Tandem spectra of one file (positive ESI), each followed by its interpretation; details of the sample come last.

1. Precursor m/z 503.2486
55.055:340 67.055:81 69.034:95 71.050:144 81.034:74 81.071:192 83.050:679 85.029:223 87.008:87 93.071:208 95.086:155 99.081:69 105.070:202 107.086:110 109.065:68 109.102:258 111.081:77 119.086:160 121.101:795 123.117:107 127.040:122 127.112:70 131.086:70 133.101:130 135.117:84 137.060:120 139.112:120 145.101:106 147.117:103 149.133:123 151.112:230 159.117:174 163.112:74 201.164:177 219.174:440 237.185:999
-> Composition C24H39O11+; not identified further. Energy setting: 27.5.
Peaks:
- m/z 237.185 C15H25O2+
- m/z 219.174 C15H23O+
- m/z 201.164 C15H21+
- m/z 163.112 C11H15O+
- m/z 159.117 C12H15+
- m/z 151.112 C10H15O+
- m/z 149.133 C11H17+
- m/z 147.117 C11H15+
- m/z 145.101 C11H13+
- m/z 139.112 C9H15O+
- m/z 137.060 C8H9O2+
- m/z 135.117 C10H15+
- m/z 133.101 C10H13+
- m/z 131.086 C10H11+
- m/z 127.112 C8H15O+
- m/z 127.040 C6H7O3+
- m/z 123.117 C9H15+
- m/z 121.101 C9H13+
- m/z 119.086 C9H11+
- m/z 111.081 C7H11O+
- m/z 109.102 C8H13+
- m/z 109.065 C7H9O+
- m/z 107.086 C8H11+
- m/z 105.070 C8H9+
- m/z 99.081 C6H11O+
- m/z 95.086 C7H11+
- m/z 93.071 C7H9+
- m/z 87.008 C3H3O3+
- m/z 85.029 C4H5O2+
- m/z 83.050 C5H7O+
- m/z 81.071 C6H9+
- m/z 81.034 C5H5O+
- m/z 71.050 C4H7O+
- m/z 69.034 C4H5O+
- m/z 67.055 C5H7+
- m/z 55.055 C4H7+

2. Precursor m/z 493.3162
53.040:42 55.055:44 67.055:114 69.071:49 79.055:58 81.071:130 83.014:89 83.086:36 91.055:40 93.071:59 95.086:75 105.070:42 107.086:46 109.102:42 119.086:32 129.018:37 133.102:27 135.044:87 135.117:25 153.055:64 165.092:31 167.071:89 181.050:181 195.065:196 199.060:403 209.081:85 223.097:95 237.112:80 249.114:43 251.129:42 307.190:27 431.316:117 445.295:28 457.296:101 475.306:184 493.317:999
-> Tentative composition C28H45O7+. Energy setting: 27.5.
Peaks:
- m/z 493.317 C28H45O7+ precursor
- m/z 475.306 C28H43O6+ loss of H2O
- m/z 457.296 C28H41O5+ loss of 2 H2O
- m/z 431.316 C27H43O4+ loss of CH2O3
- m/z 307.190 C18H27O4+
- m/z 251.129 C14H19O4+
- m/z 249.114 C14H17O4+
- m/z 223.097 C12H15O4+
- m/z 209.081 C11H13O4+
- m/z 199.060 C9H11O5+
- m/z 195.065 C10H11O4+
- m/z 181.050 C9H9O4+
- m/z 167.071 C9H11O3+
- m/z 165.092 C10H13O2+
- m/z 153.055 C8H9O3+
- m/z 135.117 C10H15+
- m/z 135.044 C8H7O2+
- m/z 133.102 C10H13+
- m/z 129.018 C5H5O4+
- m/z 119.086 C9H11+
- m/z 109.102 C8H13+
- m/z 107.086 C8H11+
- m/z 105.070 C8H9+
- m/z 95.086 C7H11+
- m/z 93.071 C7H9+
- m/z 91.055 C7H7+
- m/z 83.086 C6H11+
- m/z 83.014 C4H3O2+
- m/z 81.071 C6H9+
- m/z 79.055 C6H7+
- m/z 69.071 C5H9+
- m/z 67.055 C5H7+
- m/z 55.055 C4H7+
- m/z 53.040 C4H5+

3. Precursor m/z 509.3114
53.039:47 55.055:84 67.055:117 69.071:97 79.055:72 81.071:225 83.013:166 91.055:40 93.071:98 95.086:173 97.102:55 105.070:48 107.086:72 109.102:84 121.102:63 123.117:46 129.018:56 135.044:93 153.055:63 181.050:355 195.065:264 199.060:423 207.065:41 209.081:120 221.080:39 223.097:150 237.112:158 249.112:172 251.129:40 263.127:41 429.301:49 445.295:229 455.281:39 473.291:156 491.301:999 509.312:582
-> Tentative composition C28H45O8+. Energy setting: 27.5.
Peaks:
- m/z 509.312 C28H45O8+ precursor
- m/z 491.301 C28H43O7+ loss of H2O
- m/z 473.291 C28H41O6+ loss of 2 H2O
- m/z 429.301 C27H41O4+ loss of CH4O4
- m/z 251.129 C14H19O4+
- m/z 249.112 C14H17O4+
- m/z 237.112 C13H17O4+
- m/z 223.097 C12H15O4+
- m/z 209.081 C11H13O4+
- m/z 207.065 C11H11O4+
- m/z 199.060 C9H11O5+
- m/z 195.065 C10H11O4+
- m/z 181.050 C9H9O4+
- m/z 153.055 C8H9O3+
- m/z 135.044 C8H7O2+
- m/z 129.018 C5H5O4+
- m/z 123.117 C9H15+
- m/z 121.102 C9H13+
- m/z 109.102 C8H13+
- m/z 107.086 C8H11+
- m/z 105.070 C8H9+
- m/z 97.102 C7H13+
- m/z 95.086 C7H11+
- m/z 93.071 C7H9+
- m/z 91.055 C7H7+
- m/z 83.013 C4H3O2+
- m/z 81.071 C6H9+
- m/z 79.055 C6H7+
- m/z 69.071 C5H9+
- m/z 67.055 C5H7+
- m/z 55.055 C4H7+
- m/z 53.039 C4H5+

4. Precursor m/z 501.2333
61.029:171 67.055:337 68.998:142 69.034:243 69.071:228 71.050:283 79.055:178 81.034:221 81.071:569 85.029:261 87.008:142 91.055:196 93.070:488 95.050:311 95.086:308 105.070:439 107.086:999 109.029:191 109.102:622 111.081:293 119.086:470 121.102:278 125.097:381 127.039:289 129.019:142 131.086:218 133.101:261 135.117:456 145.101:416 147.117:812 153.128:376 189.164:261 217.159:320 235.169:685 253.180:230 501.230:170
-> Composition C24H37O11+; not identified further. Energy setting: 27.5.
Peaks:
- m/z 501.230 C24H37O11+ precursor
- m/z 253.180 C15H25O3+
- m/z 235.169 C15H23O2+
- m/z 217.159 C15H21O+
- m/z 189.164 C14H21+
- m/z 153.128 C10H17O+
- m/z 147.117 C11H15+
- m/z 145.101 C11H13+
- m/z 135.117 C10H15+
- m/z 133.101 C10H13+
- m/z 131.086 C10H11+
- m/z 129.019 C5H5O4+
- m/z 127.039 C6H7O3+
- m/z 125.097 C8H13O+
- m/z 121.102 C9H13+
- m/z 119.086 C9H11+
- m/z 111.081 C7H11O+
- m/z 109.102 C8H13+
- m/z 109.029 C6H5O2+
- m/z 107.086 C8H11+
- m/z 105.070 C8H9+
- m/z 95.086 C7H11+
- m/z 95.050 C6H7O+
- m/z 93.070 C7H9+
- m/z 91.055 C7H7+
- m/z 87.008 C3H3O3+
- m/z 85.029 C4H5O2+
- m/z 81.071 C6H9+
- m/z 81.034 C5H5O+
- m/z 79.055 C6H7+
- m/z 71.050 C4H7O+
- m/z 69.071 C5H9+
- m/z 69.034 C4H5O+
- m/z 68.998 C3HO2+
- m/z 67.055 C5H7+
- m/z 61.029 C2H5O2+

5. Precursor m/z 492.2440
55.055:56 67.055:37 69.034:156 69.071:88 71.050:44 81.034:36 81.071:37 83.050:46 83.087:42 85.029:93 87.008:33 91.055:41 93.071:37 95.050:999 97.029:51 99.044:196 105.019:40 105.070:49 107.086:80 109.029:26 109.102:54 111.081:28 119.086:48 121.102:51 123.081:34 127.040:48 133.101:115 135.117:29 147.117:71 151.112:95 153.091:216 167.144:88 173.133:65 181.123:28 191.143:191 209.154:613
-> Ion C22H38NO11+, likely [M+NH4]+ of C22H34O11; structure open. Energy setting: 27.5.
Peaks:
- m/z 209.154 C13H21O2+
- m/z 191.143 C13H19O+
- m/z 173.133 C13H17+
- m/z 167.144 C11H19O+
- m/z 153.091 C9H13O2+
- m/z 151.112 C10H15O+
- m/z 147.117 C11H15+
- m/z 133.101 C10H13+
- m/z 127.040 C6H7O3+
- m/z 121.102 C9H13+
- m/z 119.086 C9H11+
- m/z 109.102 C8H13+
- m/z 107.086 C8H11+
- m/z 105.070 C8H9+
- m/z 105.019 C3H5O4+
- m/z 99.044 C5H7O2+
- m/z 97.029 C5H5O2+
- m/z 95.050 C6H7O+
- m/z 91.055 C7H7+
- m/z 85.029 C4H5O2+
- m/z 83.087 C6H11+
- m/z 83.050 C5H7O+
- m/z 71.050 C4H7O+
- m/z 69.071 C5H9+
- m/z 69.034 C4H5O+
- m/z 55.055 C4H7+

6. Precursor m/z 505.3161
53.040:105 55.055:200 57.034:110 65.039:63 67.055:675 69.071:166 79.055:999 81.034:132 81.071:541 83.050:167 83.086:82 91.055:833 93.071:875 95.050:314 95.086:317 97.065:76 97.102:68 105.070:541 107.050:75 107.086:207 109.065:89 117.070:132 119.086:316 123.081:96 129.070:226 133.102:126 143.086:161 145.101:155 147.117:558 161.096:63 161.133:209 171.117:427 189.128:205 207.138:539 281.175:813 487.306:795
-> Composition C29H45O7+; not identified further. Energy setting: 27.5.
Peaks:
- m/z 487.306 C29H43O6+ loss of H2O
- m/z 281.175 C16H25O4+
- m/z 207.138 C13H19O2+
- m/z 189.128 C13H17O+
- m/z 171.117 C13H15+
- m/z 161.133 C12H17+
- m/z 161.096 C11H13O+
- m/z 147.117 C11H15+
- m/z 145.101 C11H13+
- m/z 143.086 C11H11+
- m/z 133.102 C10H13+
- m/z 129.070 C10H9+
- m/z 123.081 C8H11O+
- m/z 119.086 C9H11+
- m/z 117.070 C9H9+
- m/z 109.065 C7H9O+
- m/z 107.086 C8H11+
- m/z 107.050 C7H7O+
- m/z 105.070 C8H9+
- m/z 97.102 C7H13+
- m/z 97.065 C6H9O+
- m/z 95.086 C7H11+
- m/z 95.050 C6H7O+
- m/z 93.071 C7H9+
- m/z 91.055 C7H7+
- m/z 83.086 C6H11+
- m/z 83.050 C5H7O+
- m/z 81.071 C6H9+
- m/z 81.034 C5H5O+
- m/z 79.055 C6H7+
- m/z 69.071 C5H9+
- m/z 67.055 C5H7+
- m/z 65.039 C5H5+
- m/z 57.034 C3H5O+
- m/z 55.055 C4H7+
- m/z 53.040 C4H5+

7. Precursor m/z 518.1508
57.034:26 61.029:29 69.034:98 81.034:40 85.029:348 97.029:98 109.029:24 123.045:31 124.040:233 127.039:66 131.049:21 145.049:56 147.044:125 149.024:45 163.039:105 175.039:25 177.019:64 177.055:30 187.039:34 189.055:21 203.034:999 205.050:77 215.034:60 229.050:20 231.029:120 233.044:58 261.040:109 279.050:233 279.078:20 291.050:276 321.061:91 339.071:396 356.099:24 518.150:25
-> Composition C21H28NO14+; not identified further. Energy setting: 27.5.
Peaks:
- m/z 518.150 C21H28NO14+ precursor
- m/z 339.071 C15H15O9+
- m/z 321.061 C15H13O8+
- m/z 279.050 C13H11O7+
- m/z 261.040 C13H9O6+
- m/z 231.029 C12H7O5+
- m/z 215.034 C12H7O4+
- m/z 205.050 C11H9O4+
- m/z 203.034 C11H7O4+
- m/z 177.019 C9H5O4+
- m/z 163.039 C9H7O3+
- m/z 149.024 C8H5O3+
- m/z 147.044 C9H7O2+
- m/z 145.049 C6H9O4+
- m/z 127.039 C6H7O3+
- m/z 97.029 C5H5O2+
- m/z 85.029 C4H5O2+
- m/z 81.034 C5H5O+
- m/z 69.034 C4H5O+

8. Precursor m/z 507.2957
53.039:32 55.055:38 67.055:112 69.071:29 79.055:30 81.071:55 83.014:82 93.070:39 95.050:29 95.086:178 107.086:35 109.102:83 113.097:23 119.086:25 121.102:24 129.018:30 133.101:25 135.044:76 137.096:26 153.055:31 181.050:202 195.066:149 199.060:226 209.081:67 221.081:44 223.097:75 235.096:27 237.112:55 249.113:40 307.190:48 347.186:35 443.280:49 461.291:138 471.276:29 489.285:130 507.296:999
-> Tentative composition C28H43O8+. Energy setting: 27.5.
Peaks:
- m/z 507.296 C28H43O8+ precursor
- m/z 489.285 C28H41O7+ loss of H2O
- m/z 471.276 C28H39O6+ loss of 2 H2O
- m/z 461.291 C27H41O6+ loss of CH2O2
- m/z 443.280 C27H39O5+ loss of CH2O2 + H2O
- m/z 347.186 C20H27O5+
- m/z 307.190 C18H27O4+
- m/z 249.113 C14H17O4+
- m/z 237.112 C13H17O4+
- m/z 235.096 C13H15O4+
- m/z 223.097 C12H15O4+
- m/z 221.081 C12H13O4+
- m/z 209.081 C11H13O4+
- m/z 199.060 C9H11O5+
- m/z 195.066 C10H11O4+
- m/z 181.050 C9H9O4+
- m/z 153.055 C8H9O3+
- m/z 137.096 C9H13O+
- m/z 135.044 C8H7O2+
- m/z 133.101 C10H13+
- m/z 129.018 C5H5O4+
- m/z 121.102 C9H13+
- m/z 119.086 C9H11+
- m/z 113.097 C7H13O+
- m/z 109.102 C8H13+
- m/z 107.086 C8H11+
- m/z 95.086 C7H11+
- m/z 95.050 C6H7O+
- m/z 93.070 C7H9+
- m/z 83.014 C4H3O2+
- m/z 81.071 C6H9+
- m/z 79.055 C6H7+
- m/z 69.071 C5H9+
- m/z 67.055 C5H7+
- m/z 55.055 C4H7+
- m/z 53.039 C4H5+

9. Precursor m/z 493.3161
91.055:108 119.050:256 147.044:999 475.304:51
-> Composition C28H45O7+; not identified further. Energy setting: 27.5.
Peaks:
- m/z 147.044 C9H7O2+
- m/z 119.050 C8H7O+
- m/z 91.055 C7H7+

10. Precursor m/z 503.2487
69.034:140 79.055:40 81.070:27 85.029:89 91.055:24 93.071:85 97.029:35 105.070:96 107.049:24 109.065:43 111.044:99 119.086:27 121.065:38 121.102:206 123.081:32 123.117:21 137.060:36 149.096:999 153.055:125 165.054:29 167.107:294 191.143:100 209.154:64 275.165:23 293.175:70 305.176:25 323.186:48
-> Composition C24H39O11+; not identified further. Energy setting: 27.5.
Peaks:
- m/z 323.186 C18H27O5+
- m/z 293.175 C17H25O4+
- m/z 209.154 C13H21O2+
- m/z 191.143 C13H19O+
- m/z 167.107 C10H15O2+
- m/z 153.055 C8H9O3+
- m/z 149.096 C10H13O+
- m/z 121.102 C9H13+
- m/z 111.044 C6H7O2+
- m/z 109.065 C7H9O+
- m/z 105.070 C8H9+
- m/z 93.071 C7H9+
- m/z 85.029 C4H5O2+
- m/z 79.055 C6H7+
- m/z 69.034 C4H5O+

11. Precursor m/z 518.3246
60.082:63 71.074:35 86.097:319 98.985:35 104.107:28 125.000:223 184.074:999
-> Fragments are those of a lysophosphatidylcholine. Mass fits LPC 18:3, C26H48NO7P, as [M+H]+. Energy setting: 27.5.
Peaks:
- m/z 184.074 C5H15NO4P+
- m/z 125.000 C2H6O4P+
- m/z 86.097 C5H12N+
- m/z 60.082 C3H10N+

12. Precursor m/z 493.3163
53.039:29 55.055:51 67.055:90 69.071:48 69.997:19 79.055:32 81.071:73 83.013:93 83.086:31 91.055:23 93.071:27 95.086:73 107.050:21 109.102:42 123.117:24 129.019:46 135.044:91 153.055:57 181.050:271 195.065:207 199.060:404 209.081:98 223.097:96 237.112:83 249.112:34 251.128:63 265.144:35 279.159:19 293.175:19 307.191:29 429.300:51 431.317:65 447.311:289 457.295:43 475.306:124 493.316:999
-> Tentative composition C28H45O7+. Energy setting: 27.5.
Peaks:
- m/z 493.316 C28H45O7+ precursor
- m/z 475.306 C28H43O6+ loss of H2O
- m/z 457.295 C28H41O5+ loss of 2 H2O
- m/z 447.311 C27H43O5+ loss of CH2O2
- m/z 431.317 C27H43O4+ loss of CH2O3
- m/z 307.191 C18H27O4+
- m/z 293.175 C17H25O4+
- m/z 279.159 C16H23O4+
- m/z 265.144 C15H21O4+
- m/z 251.128 C14H19O4+
- m/z 249.112 C14H17O4+
- m/z 237.112 C13H17O4+
- m/z 223.097 C12H15O4+
- m/z 209.081 C11H13O4+
- m/z 199.060 C9H11O5+
- m/z 195.065 C10H11O4+
- m/z 181.050 C9H9O4+
- m/z 153.055 C8H9O3+
- m/z 135.044 C8H7O2+
- m/z 129.019 C5H5O4+
- m/z 123.117 C9H15+
- m/z 109.102 C8H13+
- m/z 107.050 C7H7O+
- m/z 95.086 C7H11+
- m/z 93.071 C7H9+
- m/z 91.055 C7H7+
- m/z 83.086 C6H11+
- m/z 83.013 C4H3O2+
- m/z 81.071 C6H9+
- m/z 79.055 C6H7+
- m/z 69.071 C5H9+
- m/z 67.055 C5H7+
- m/z 55.055 C4H7+
- m/z 53.039 C4H5+

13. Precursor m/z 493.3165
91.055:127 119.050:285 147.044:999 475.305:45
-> Composition C28H45O7+; not identified further. Class: Cinnamic acids and derivatives. Energy setting: 27.5.
Peaks:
- m/z 147.044 C9H7O2+
- m/z 119.050 C8H7O+
- m/z 91.055 C7H7+

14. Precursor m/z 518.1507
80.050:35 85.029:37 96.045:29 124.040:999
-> Formula only (level 4): ion C21H28NO14+; adduct uncertain. Energy setting: 27.5.

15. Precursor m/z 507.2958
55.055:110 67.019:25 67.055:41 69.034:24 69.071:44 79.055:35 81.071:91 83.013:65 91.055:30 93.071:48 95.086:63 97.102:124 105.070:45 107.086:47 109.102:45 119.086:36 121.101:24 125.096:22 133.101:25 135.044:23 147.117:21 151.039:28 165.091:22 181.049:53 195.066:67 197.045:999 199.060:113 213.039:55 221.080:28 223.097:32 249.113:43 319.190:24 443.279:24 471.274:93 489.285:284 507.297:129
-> Tentative composition C28H43O8+. Energy setting: 27.5.
Peaks:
- m/z 507.297 C28H43O8+ precursor
- m/z 489.285 C28H41O7+ loss of H2O
- m/z 471.274 C28H39O6+ loss of 2 H2O
- m/z 249.113 C14H17O4+
- m/z 213.039 C9H9O6+
- m/z 199.060 C9H11O5+
- m/z 197.045 C9H9O5+
- m/z 195.066 C10H11O4+
- m/z 181.049 C9H9O4+
- m/z 109.102 C8H13+
- m/z 107.086 C8H11+
- m/z 105.070 C8H9+
- m/z 97.102 C7H13+
- m/z 95.086 C7H11+
- m/z 93.071 C7H9+
- m/z 83.013 C4H3O2+
- m/z 81.071 C6H9+
- m/z 69.071 C5H9+
- m/z 67.055 C5H7+
- m/z 55.055 C4H7+

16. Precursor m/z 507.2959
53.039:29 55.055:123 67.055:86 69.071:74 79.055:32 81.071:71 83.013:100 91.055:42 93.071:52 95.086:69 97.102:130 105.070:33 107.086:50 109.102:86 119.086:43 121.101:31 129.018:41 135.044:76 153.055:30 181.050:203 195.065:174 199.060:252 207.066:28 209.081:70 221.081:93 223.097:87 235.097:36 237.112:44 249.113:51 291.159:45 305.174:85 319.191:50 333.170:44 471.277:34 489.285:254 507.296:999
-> Tentative composition C28H43O8+. Energy setting: 27.5.
Peaks:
- m/z 507.296 C28H43O8+ precursor
- m/z 489.285 C28H41O7+ loss of H2O
- m/z 471.277 C28H39O6+ loss of 2 H2O
- m/z 333.170 C19H25O5+
- m/z 319.191 C19H27O4+
- m/z 291.159 C17H23O4+
- m/z 249.113 C14H17O4+
- m/z 237.112 C13H17O4+
- m/z 235.097 C13H15O4+
- m/z 223.097 C12H15O4+
- m/z 221.081 C12H13O4+
- m/z 209.081 C11H13O4+
- m/z 207.066 C11H11O4+
- m/z 199.060 C9H11O5+
- m/z 195.065 C10H11O4+
- m/z 181.050 C9H9O4+
- m/z 153.055 C8H9O3+
- m/z 135.044 C8H7O2+
- m/z 129.018 C5H5O4+
- m/z 121.101 C9H13+
- m/z 119.086 C9H11+
- m/z 109.102 C8H13+
- m/z 107.086 C8H11+
- m/z 105.070 C8H9+
- m/z 97.102 C7H13+
- m/z 95.086 C7H11+
- m/z 93.071 C7H9+
- m/z 91.055 C7H7+
- m/z 83.013 C4H3O2+
- m/z 81.071 C6H9+
- m/z 79.055 C6H7+
- m/z 69.071 C5H9+
- m/z 67.055 C5H7+
- m/z 55.055 C4H7+
- m/z 53.039 C4H5+

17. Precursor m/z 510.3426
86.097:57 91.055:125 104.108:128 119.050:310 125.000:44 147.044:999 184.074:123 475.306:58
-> Ion C28H48NO7+, likely [M+NH4]+ of C28H44O7; structure open. Class: Cinnamic acids and derivatives. Energy setting: 27.5.
Peaks:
- m/z 475.306 C28H43O6+ loss of H2O + NH3
- m/z 184.074 C9H12O4+•
- m/z 147.044 C9H7O2+
- m/z 119.050 C8H7O+
- m/z 91.055 C7H7+

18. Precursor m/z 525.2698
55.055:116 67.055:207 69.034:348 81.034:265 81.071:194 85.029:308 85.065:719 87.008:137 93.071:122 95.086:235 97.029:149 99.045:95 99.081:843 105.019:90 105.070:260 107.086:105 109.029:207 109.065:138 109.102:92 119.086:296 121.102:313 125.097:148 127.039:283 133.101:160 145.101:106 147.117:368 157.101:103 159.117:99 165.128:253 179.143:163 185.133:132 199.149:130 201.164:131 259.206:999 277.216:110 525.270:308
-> Composition C27H41O10+; not identified further. Energy setting: 27.5.
Peaks:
- m/z 525.270 C27H41O10+ precursor
- m/z 277.216 C18H29O2+
- m/z 259.206 C18H27O+
- m/z 201.164 C15H21+
- m/z 199.149 C15H19+
- m/z 185.133 C14H17+
- m/z 179.143 C12H19O+
- m/z 165.128 C11H17O+
- m/z 159.117 C12H15+
- m/z 157.101 C12H13+
- m/z 147.117 C11H15+
- m/z 145.101 C11H13+
- m/z 133.101 C10H13+
- m/z 127.039 C6H7O3+
- m/z 125.097 C8H13O+
- m/z 121.102 C9H13+
- m/z 119.086 C9H11+
- m/z 109.102 C8H13+
- m/z 109.065 C7H9O+
- m/z 109.029 C6H5O2+
- m/z 107.086 C8H11+
- m/z 105.070 C8H9+
- m/z 105.019 C3H5O4+
- m/z 99.081 C6H11O+
- m/z 99.045 C5H7O2+
- m/z 97.029 C5H5O2+
- m/z 95.086 C7H11+
- m/z 93.071 C7H9+
- m/z 87.008 C3H3O3+
- m/z 85.065 C5H9O+
- m/z 85.029 C4H5O2+
- m/z 81.071 C6H9+
- m/z 81.034 C5H5O+
- m/z 69.034 C4H5O+
- m/z 67.055 C5H7+
- m/z 55.055 C4H7+

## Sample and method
Organism listed for the study: Nephrolepis auriculata
Mass spectrometer: Q Exactive
Study: Reference metabolome of Nephrolepis auriculata, several tissues, redundant spectra removed
